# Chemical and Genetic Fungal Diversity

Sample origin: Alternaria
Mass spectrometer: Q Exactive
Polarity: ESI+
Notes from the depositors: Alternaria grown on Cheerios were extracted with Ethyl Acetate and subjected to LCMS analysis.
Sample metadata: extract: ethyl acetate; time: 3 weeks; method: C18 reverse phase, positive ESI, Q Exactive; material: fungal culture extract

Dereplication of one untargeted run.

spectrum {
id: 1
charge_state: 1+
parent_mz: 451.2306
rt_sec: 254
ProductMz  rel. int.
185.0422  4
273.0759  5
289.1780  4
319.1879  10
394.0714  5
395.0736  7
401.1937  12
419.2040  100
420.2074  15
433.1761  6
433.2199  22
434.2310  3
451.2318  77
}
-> Likely formula C22H36O8 ([M+Na]+, ion C22H36NaO8+). Confidence 0.97.
Annotated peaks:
451.2318: C22H36NaO8+ (precursor)
433.2199: C22H34NaO7+
419.2040: C21H32NaO7+
319.1879: C17H28NaO4+
289.1780: C16H26NaO3+

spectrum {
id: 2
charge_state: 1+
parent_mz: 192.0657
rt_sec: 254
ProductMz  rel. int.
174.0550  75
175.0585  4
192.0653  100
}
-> Composition C10H10NO3+; not identified further. Confidence 1.00.
Annotated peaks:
192.0653: C10H10NO3+ (precursor)
174.0550: C10H8NO2+

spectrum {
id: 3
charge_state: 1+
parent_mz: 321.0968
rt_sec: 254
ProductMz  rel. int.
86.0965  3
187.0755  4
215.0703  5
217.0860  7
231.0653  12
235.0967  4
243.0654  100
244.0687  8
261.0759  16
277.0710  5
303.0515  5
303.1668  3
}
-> Likely formula C16H16O7 ([M+H]+, ion C16H17O7+). Confidence 0.80.
Annotated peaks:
277.0710: C14H13O6+
261.0759: C14H13O5+
243.0654: C14H11O4+
235.0967: C13H15O4+
231.0653: C13H11O4+
217.0860: C13H13O3+
215.0703: C13H11O3+
187.0755: C12H11O2+

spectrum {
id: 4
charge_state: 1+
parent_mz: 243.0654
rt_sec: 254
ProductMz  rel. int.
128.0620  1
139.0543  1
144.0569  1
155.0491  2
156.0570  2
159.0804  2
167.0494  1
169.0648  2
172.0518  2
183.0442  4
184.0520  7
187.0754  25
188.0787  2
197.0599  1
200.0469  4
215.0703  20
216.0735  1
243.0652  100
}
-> Composition C14H11O4+; not identified further. Confidence 1.00.
Annotated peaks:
243.0652: C14H11O4+ (precursor)
215.0703: C13H11O3+
200.0469: C12H8O3+•
197.0599: C13H9O2+
187.0754: C12H11O2+
184.0520: C12H8O2+•
183.0442: C12H7O2+
169.0648: C12H9O+
167.0494: C12H7O+
159.0804: C11H11O+
155.0491: C11H7O+
139.0543: C11H7+

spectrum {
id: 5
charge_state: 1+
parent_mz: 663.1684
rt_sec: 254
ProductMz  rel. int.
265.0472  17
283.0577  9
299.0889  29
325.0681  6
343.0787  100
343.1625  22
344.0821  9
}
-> Composition C32H32NaO14+; not identified further. Confidence 0.98.
Annotated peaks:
343.0787: C16H16NaO7+
325.0681: C16H14NaO6+
299.0889: C15H16NaO5+
283.0577: C14H12NaO5+
265.0472: C14H10NaO4+

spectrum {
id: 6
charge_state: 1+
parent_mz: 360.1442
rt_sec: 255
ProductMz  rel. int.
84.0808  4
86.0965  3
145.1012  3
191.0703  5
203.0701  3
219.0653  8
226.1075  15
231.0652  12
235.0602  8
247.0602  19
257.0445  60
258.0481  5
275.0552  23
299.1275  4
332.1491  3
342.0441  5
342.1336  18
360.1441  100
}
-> Composition C19H22NO6+; not identified further. Confidence 0.99.
Annotated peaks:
360.1441: C19H22NO6+ (precursor)
342.1336: C19H20NO5+
332.1491: C18H22NO5+
299.1275: C18H19O4+
275.0552: C14H11O6+
257.0445: C14H9O5+
247.0602: C13H11O5+
235.0602: C12H11O5+
231.0652: C13H11O4+
226.1075: C11H16NO4+
219.0653: C12H11O4+
203.0701: C12H11O3+
191.0703: C11H11O3+
145.1012: C11H13+
86.0965: C5H12N+
84.0808: C5H10N+

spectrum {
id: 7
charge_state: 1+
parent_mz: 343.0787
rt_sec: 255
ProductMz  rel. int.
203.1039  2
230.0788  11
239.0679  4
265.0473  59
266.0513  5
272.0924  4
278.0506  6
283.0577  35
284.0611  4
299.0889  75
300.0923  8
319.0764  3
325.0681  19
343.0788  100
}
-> Likely formula C16H16O7 ([M+Na]+, ion C16H16NaO7+). Confidence 0.96.
Annotated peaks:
343.0788: C16H16NaO7+ (precursor)
325.0681: C16H14NaO6+
299.0889: C15H16NaO5+
283.0577: C14H12NaO5+
265.0473: C14H10NaO4+
239.0679: C13H12NaO3+
230.0788: C10H14O6+•

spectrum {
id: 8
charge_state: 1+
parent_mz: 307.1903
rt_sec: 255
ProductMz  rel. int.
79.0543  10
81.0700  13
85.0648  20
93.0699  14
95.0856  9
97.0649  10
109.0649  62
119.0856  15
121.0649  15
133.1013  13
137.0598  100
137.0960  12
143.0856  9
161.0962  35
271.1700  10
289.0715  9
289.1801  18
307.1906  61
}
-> Composition C18H27O4+; not identified further. Confidence 0.99.
Annotated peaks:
307.1906: C18H27O4+ (precursor)
289.1801: C18H25O3+
271.1700: C18H23O2+
161.0962: C11H13O+
143.0856: C11H11+
137.0960: C9H13O+
137.0598: C8H9O2+
133.1013: C10H13+
121.0649: C8H9O+
119.0856: C9H11+
109.0649: C7H9O+
97.0649: C6H9O+
95.0856: C7H11+
93.0699: C7H9+
85.0648: C5H9O+
81.0700: C6H9+
79.0543: C6H7+

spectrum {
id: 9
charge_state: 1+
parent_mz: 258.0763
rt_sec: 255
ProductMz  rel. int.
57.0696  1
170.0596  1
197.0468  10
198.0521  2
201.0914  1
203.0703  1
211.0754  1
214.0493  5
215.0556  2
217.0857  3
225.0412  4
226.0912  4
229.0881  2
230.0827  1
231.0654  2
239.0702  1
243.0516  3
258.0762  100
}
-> Likely formula C14H11NO4 ([M+H]+, ion C14H12NO4+). Confidence 0.94.
Annotated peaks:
258.0762: C14H12NO4+ (precursor)
231.0654: C13H11O4+
225.0412: C13H7NO3+•
214.0493: C12H8NO3+
203.0703: C12H11O3+
197.0468: C12H7NO2+•
170.0596: C11H8NO+

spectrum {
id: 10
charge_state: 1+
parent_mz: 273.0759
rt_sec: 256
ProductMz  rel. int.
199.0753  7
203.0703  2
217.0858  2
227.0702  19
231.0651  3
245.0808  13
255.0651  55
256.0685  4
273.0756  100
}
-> Composition C15H13O5+; not identified further. Confidence 1.00.
Annotated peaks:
273.0756: C15H13O5+ (precursor)
255.0651: C15H11O4+
245.0808: C14H13O4+
231.0651: C13H11O4+
227.0702: C14H11O3+
217.0858: C13H13O3+
199.0753: C13H11O2+

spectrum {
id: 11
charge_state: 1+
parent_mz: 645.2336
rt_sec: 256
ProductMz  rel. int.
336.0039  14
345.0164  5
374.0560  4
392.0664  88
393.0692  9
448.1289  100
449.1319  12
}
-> No confident match or formula.

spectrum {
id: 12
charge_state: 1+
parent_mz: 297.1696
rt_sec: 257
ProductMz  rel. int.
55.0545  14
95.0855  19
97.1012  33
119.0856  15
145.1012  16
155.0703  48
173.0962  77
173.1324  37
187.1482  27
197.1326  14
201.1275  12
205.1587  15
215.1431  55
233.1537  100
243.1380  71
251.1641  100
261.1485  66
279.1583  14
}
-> Composition C16H25O5+; not identified further. Confidence 0.99.
Annotated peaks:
279.1583: C16H23O4+
261.1485: C16H21O3+
251.1641: C15H23O3+
243.1380: C16H19O2+
233.1537: C15H21O2+
215.1431: C15H19O+
205.1587: C14H21O+
201.1275: C14H17O+
197.1326: C15H17+
187.1482: C14H19+
173.1324: C13H17+
155.0703: C8H11O3+
145.1012: C11H13+
119.0856: C9H11+
97.1012: C7H13+
95.0855: C7H11+
55.0545: C4H7+
